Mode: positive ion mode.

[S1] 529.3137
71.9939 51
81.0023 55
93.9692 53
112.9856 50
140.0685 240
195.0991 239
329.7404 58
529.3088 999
Unknown. tR 313 s.

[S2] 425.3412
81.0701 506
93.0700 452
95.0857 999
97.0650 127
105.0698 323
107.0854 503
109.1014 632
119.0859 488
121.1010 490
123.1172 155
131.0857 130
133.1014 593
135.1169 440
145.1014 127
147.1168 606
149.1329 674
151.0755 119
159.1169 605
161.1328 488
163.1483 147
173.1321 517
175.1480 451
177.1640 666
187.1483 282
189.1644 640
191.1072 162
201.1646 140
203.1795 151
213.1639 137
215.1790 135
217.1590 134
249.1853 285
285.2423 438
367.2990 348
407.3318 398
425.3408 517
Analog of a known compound (CC(=CCCC(C)C1CCC2(C)C3=CCC4C(C)(C)C(=O)CCC4(C)C3CCC12C)C(=O)O); mass difference -30.0106, -CH2O. (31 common, 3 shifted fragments) So [M+H]+ of C29H44O2. The scaffold is a hypothesis. tR 342 s.
Fragment ions: 425.3408 = precursor | 407.3318 = C29H43O+ | 249.1853 = C16H25O2+ | 217.1590 = C15H21O+ | 215.1790 = C16H23+ | 203.1795 = C15H23+ | 201.1646 = C15H21+ | 189.1644 = C14H21+ | 187.1483 = C14H19+ | 177.1640 = C13H21+ | 175.1480 = C13H19+ | 173.1321 = C13H17+ | 163.1483 = C12H19+ | 161.1328 = C12H17+ | 159.1169 = C12H15+ | 149.1329 = C11H17+ | 147.1168 = C11H15+ | 145.1014 = C11H13+ | 135.1169 = C10H15+ | 133.1014 = C10H13+ | 131.0857 = C10H11+ | 123.1172 = C9H15+ | 121.1010 = C9H13+ | 119.0859 = C9H11+ | 109.1014 = C8H13+ | 107.0854 = C8H11+ | 105.0698 = C8H9+ | 95.0857 = C7H11+ | 93.0700 = C7H9+ | 81.0701 = C6H9+

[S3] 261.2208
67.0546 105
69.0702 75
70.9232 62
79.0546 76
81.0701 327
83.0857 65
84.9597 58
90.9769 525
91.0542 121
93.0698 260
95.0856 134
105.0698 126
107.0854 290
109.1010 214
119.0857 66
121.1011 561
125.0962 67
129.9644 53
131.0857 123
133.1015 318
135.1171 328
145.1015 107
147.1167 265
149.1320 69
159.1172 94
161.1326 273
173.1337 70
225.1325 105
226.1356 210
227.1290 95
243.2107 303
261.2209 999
Ion formula C18H29O+; adduct and structure open. (p = 1.00). tR 319 s.
Fragment ions: 261.2209 = precursor | 243.2107 = C18H27+ | 161.1326 = C12H17+ | 159.1172 = C12H15+ | 149.1320 = C11H17+ | 147.1167 = C11H15+ | 145.1015 = C11H13+ | 135.1171 = C10H15+ | 133.1015 = C10H13+ | 131.0857 = C10H11+ | 125.0962 = C8H13O+ | 121.1011 = C9H13+ | 119.0857 = C9H11+ | 109.1010 = C8H13+ | 107.0854 = C8H11+ | 105.0698 = C8H9+ | 95.0856 = C7H11+ | 93.0698 = C7H9+ | 91.0542 = C7H7+ | 83.0857 = C6H11+ | 81.0701 = C6H9+ | 79.0546 = C6H7+ | 69.0702 = C5H9+ | 67.0546 = C5H7+

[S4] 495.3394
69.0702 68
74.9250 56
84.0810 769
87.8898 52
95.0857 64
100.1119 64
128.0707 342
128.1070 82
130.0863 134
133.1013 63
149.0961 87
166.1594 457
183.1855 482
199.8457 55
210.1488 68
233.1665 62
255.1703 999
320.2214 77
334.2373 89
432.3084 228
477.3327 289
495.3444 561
Ion formula C27H47N2O6+; adduct and structure open. Likely class: Carboxylic acids and derivatives. (p = 0.93). tR 303 s.
Fragment ions: 495.3444 = precursor | 477.3327 = C27H45N2O5+ | 334.2373 = C20H32NO3+ | 320.2214 = C19H30NO3+ | 255.1703 = C13H23N2O3+ | 210.1488 = C12H20NO2+ | 183.1855 = C11H23N2+ | 166.1594 = C11H20N+ | 149.0961 = C10H13O+ | 133.1013 = C10H13+ | 130.0863 = C6H12NO2+ | 128.1070 = C7H14NO+ | 128.0707 = C6H10NO2+ | 100.1119 = C6H14N+ | 95.0857 = C7H11+ | 84.0810 = C5H10N+ | 69.0702 = C5H9+

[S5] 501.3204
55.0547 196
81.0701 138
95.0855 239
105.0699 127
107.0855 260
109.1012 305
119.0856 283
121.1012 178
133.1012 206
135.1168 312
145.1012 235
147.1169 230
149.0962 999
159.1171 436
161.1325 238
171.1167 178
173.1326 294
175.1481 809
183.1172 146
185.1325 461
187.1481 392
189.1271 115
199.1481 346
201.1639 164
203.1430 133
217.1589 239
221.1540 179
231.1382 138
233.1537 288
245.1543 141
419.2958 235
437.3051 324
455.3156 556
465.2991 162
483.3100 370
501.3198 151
Likely formula C30H44O6 ([M+H]+, ion C30H45O6+). Likely class: Prenol lipids. (p = 0.97). tR 319 s.
Candidates for C30H44O6 [M+H]+, with the chance of each: Diospyric acid a, C=C1CCC2(C(=O)O)CCC3(C)C(=CCC4C5(C)CCC(O)C(C)(C(=O)O)C5CCC43C)C2C1(C)O (8%) | CC1=C(C)C2C3=CCC4C5(C)CC(O)C(O)C(C)(C(=O)O)C5CCC4(C)C3(C)CCC2C(C(=O)O)C1 (4%) | CC1CC(=O)C2(C)CCC3(C)C(=C(O)C(=O)C4C5(C)CCC(O)C(C)(C(=O)O)C5CCC43C)C2C1C (4%) | CC1(C)C=C2C3=CCC4C5(C)CC(O)C(O)C(C)(C(=O)O)C5CCC4(C)C3(C)CCC2(C(=O)O)CC1 (3%) | other (81%)
Fragment ions: 501.3198 = precursor | 483.3100 = C30H43O5+ | 465.2991 = C30H41O4+ | 455.3156 = C29H43O4+ | 437.3051 = C29H41O3+ | 419.2958 = C29H39O2+ | 245.1543 = C16H21O2+ | 233.1537 = C15H21O2+ | 231.1382 = C15H19O2+ | 221.1540 = C14H21O2+ | 217.1589 = C15H21O+ | 203.1430 = C14H19O+ | 201.1639 = C15H21+ | 199.1481 = C15H19+ | 189.1271 = C13H17O+ | 187.1481 = C14H19+ | 185.1325 = C14H17+ | 183.1172 = C14H15+ | 175.1481 = C13H19+ | 173.1326 = C13H17+ | 171.1167 = C13H15+ | 161.1325 = C12H17+ | 159.1171 = C12H15+ | 149.0962 = C10H13O+ | 147.1169 = C11H15+ | 145.1012 = C11H13+ | 135.1168 = C10H15+ | 133.1012 = C10H13+ | 121.1012 = C9H13+ | 119.0856 = C9H11+ | 109.1012 = C8H13+ | 107.0855 = C8H11+ | 105.0699 = C8H9+ | 95.0855 = C7H11+ | 81.0701 = C6H9+ | 55.0547 = C4H7+

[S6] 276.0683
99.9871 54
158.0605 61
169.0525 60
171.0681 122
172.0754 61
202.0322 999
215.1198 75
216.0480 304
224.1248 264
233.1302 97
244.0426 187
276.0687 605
Ion formula C14H14NO3S+; adduct and structure open. (p = 0.99). tR 340 s.
Fragment ions: 276.0687 = precursor | 244.0426 = C13H10NO2S+ | 216.0480 = C12H10NOS+ | 202.0322 = C11H8NOS+ | 172.0754 = C11H10NO+ | 171.0681 = C11H9NO+• | 158.0605 = C10H8NO+

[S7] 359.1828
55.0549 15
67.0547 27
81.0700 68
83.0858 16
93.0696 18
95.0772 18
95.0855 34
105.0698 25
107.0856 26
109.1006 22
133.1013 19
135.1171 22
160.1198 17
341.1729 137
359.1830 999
Likely formula C19H28O5 ([M+Na]+, ion C19H28NaO5+). (p = 0.93). tR 295 s.
Fragment ions: 359.1830 = precursor | 341.1729 = C19H26NaO4+ | 135.1171 = C10H15+ | 133.1013 = C10H13+ | 109.1006 = C8H13+ | 107.0856 = C8H11+ | 105.0698 = C8H9+ | 95.0855 = C7H11+ | 93.0696 = C7H9+ | 83.0858 = C6H11+ | 81.0700 = C6H9+ | 67.0547 = C5H7+ | 55.0549 = C4H7+

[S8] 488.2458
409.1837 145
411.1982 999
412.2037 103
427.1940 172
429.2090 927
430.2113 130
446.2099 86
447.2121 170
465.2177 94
No annotation. tR 345 s.

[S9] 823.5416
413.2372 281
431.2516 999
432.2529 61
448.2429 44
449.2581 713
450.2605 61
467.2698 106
Not annotated. tR 344 s.

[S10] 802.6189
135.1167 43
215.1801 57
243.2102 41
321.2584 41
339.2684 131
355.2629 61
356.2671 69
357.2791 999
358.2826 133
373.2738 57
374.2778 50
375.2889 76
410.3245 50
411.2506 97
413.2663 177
Ion formula C48H84NO8+; adduct and structure open. Another ion of the same compound would help confirm this. (p = 0.97). tR 344 s.
Fragment ions: 375.2889 = C24H39O3+ | 373.2738 = C24H37O3+ | 357.2791 = C24H37O2+ | 355.2629 = C24H35O2+ | 339.2684 = C24H35O+ | 321.2584 = C24H33+ | 243.2102 = C18H27+ | 215.1801 = C16H23+ | 135.1167 = C10H15+

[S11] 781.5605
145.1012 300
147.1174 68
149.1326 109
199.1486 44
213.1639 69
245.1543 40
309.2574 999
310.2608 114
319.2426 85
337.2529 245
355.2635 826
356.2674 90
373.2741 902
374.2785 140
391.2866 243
Ion formula C48H77O8+; adduct and structure open. Likely class: Steroids and steroid derivatives. (p = 1.00). tR 324 s.
Fragment ions: 373.2741 = C24H37O3+ | 355.2635 = C24H35O2+ | 337.2529 = C24H33O+ | 319.2426 = C24H31+ | 309.2574 = C23H33+ | 245.1543 = C16H21O2+ | 213.1639 = C16H21+ | 199.1486 = C15H19+ | 149.1326 = C11H17+ | 147.1174 = C11H15+ | 145.1012 = C11H13+

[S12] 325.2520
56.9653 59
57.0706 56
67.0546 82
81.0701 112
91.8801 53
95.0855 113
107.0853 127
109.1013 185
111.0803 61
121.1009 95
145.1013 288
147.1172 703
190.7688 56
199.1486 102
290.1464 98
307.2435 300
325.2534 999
Ion formula probably C23H33O+. (p = 0.86). tR 329 s.
Fragment ions: 325.2534 = precursor | 307.2435 = C23H31+ | 199.1486 = C15H19+ | 147.1172 = C11H15+ | 145.1013 = C11H13+ | 121.1009 = C9H13+ | 111.0803 = C7H11O+ | 109.1013 = C8H13+ | 107.0853 = C8H11+ | 95.0855 = C7H11+ | 81.0701 = C6H9+ | 67.0546 = C5H7+ | 57.0706 = C4H9+

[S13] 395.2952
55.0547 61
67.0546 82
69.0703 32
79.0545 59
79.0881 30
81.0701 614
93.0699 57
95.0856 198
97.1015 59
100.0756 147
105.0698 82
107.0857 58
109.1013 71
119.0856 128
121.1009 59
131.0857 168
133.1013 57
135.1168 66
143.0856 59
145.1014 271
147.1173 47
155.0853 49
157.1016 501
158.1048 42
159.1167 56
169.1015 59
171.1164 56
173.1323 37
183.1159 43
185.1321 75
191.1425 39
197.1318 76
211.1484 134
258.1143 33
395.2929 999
Ion formula C27H39O2+; adduct and structure open. (p = 0.99). tR 297 s.
Fragment ions: 395.2929 = precursor | 211.1484 = C16H19+ | 197.1318 = C15H17+ | 191.1425 = C13H19O+ | 185.1321 = C14H17+ | 173.1323 = C13H17+ | 171.1164 = C13H15+ | 169.1015 = C13H13+ | 159.1167 = C12H15+ | 157.1016 = C12H13+ | 155.0853 = C12H11+ | 147.1173 = C11H15+ | 145.1014 = C11H13+ | 143.0856 = C11H11+ | 135.1168 = C10H15+ | 133.1013 = C10H13+ | 131.0857 = C10H11+ | 121.1009 = C9H13+ | 119.0856 = C9H11+ | 109.1013 = C8H13+ | 107.0857 = C8H11+ | 105.0698 = C8H9+ | 97.1015 = C7H13+ | 95.0856 = C7H11+ | 93.0699 = C7H9+ | 81.0701 = C6H9+ | 79.0545 = C6H7+ | 69.0703 = C5H9+ | 67.0546 = C5H7+ | 55.0547 = C4H7+

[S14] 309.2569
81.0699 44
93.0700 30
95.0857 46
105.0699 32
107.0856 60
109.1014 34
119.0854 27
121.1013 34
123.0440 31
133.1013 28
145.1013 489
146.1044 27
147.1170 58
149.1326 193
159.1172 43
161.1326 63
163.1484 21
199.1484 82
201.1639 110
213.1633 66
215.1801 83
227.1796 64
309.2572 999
Ion formula C23H33+; adduct and structure open. Possibly formed in the source. (p = 0.94). tR 323 s.
Fragment ions: 309.2572 = precursor | 227.1796 = C17H23+ | 215.1801 = C16H23+ | 213.1633 = C16H21+ | 201.1639 = C15H21+ | 199.1484 = C15H19+ | 163.1484 = C12H19+ | 161.1326 = C12H17+ | 159.1172 = C12H15+ | 149.1326 = C11H17+ | 147.1170 = C11H15+ | 145.1013 = C11H13+ | 133.1013 = C10H13+ | 121.1013 = C9H13+ | 119.0854 = C9H11+ | 109.1014 = C8H13+ | 107.0856 = C8H11+ | 105.0699 = C8H9+ | 95.0857 = C7H11+ | 93.0700 = C7H9+ | 81.0699 = C6H9+

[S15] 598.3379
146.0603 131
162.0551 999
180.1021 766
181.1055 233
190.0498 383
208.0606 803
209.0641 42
Unassigned. tR 312 s.

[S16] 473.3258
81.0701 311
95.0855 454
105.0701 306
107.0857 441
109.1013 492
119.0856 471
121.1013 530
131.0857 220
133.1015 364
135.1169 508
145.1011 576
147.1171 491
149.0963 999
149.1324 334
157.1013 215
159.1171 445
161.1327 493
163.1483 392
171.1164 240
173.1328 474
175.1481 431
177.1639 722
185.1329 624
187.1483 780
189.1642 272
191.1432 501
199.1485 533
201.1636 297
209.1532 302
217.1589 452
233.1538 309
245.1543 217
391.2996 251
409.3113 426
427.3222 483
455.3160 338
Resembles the [M+H]+ spectrum of Platanic acid (CC(=O)C1CCC2(C(=O)O)CCC3(C)C(CCC4C5(C)CCC(O)C(C)(C)C5CCC43C)C12, m/z 459.3469); the precursor differs by +O -H2. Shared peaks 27, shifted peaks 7. That gives C29H44O5 ([M+H]+). The formula is firmer than the structure. tR 315 s.
Fragment ions: 455.3160 = C29H43O4+ | 427.3222 = C28H43O3+ | 409.3113 = C28H41O2+ | 391.2996 = C28H39O+ | 233.1538 = C15H21O2+ | 217.1589 = C15H21O+ | 201.1636 = C15H21+ | 191.1432 = C13H19O+ | 189.1642 = C14H21+ | 187.1483 = C14H19+ | 185.1329 = C14H17+ | 177.1639 = C13H21+ | 175.1481 = C13H19+ | 173.1328 = C13H17+ | 171.1164 = C13H15+ | 163.1483 = C12H19+ | 161.1327 = C12H17+ | 159.1171 = C12H15+ | 149.1324 = C11H17+ | 149.0963 = C10H13O+ | 147.1171 = C11H15+ | 145.1011 = C11H13+ | 135.1169 = C10H15+ | 133.1015 = C10H13+ | 131.0857 = C10H11+ | 121.1013 = C9H13+ | 119.0856 = C9H11+ | 109.1013 = C8H13+ | 107.0857 = C8H11+ | 105.0701 = C8H9+ | 95.0855 = C7H11+ | 81.0701 = C6H9+

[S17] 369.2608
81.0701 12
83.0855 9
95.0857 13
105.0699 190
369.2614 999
Likely formula C19H38O5 ([M+Na]+, ion C19H38NaO5+). Likely class: Fatty Acyls. Another ion of the same compound would help confirm this. (p = 0.93). tR 302 s.
Fragment ions: 369.2614 = precursor | 105.0699 = C8H9+ | 95.0857 = C7H11+ | 83.0855 = C6H11+ | 81.0701 = C6H9+

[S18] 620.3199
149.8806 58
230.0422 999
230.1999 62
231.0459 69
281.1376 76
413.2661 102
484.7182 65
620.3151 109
Unknown. tR 335 s.
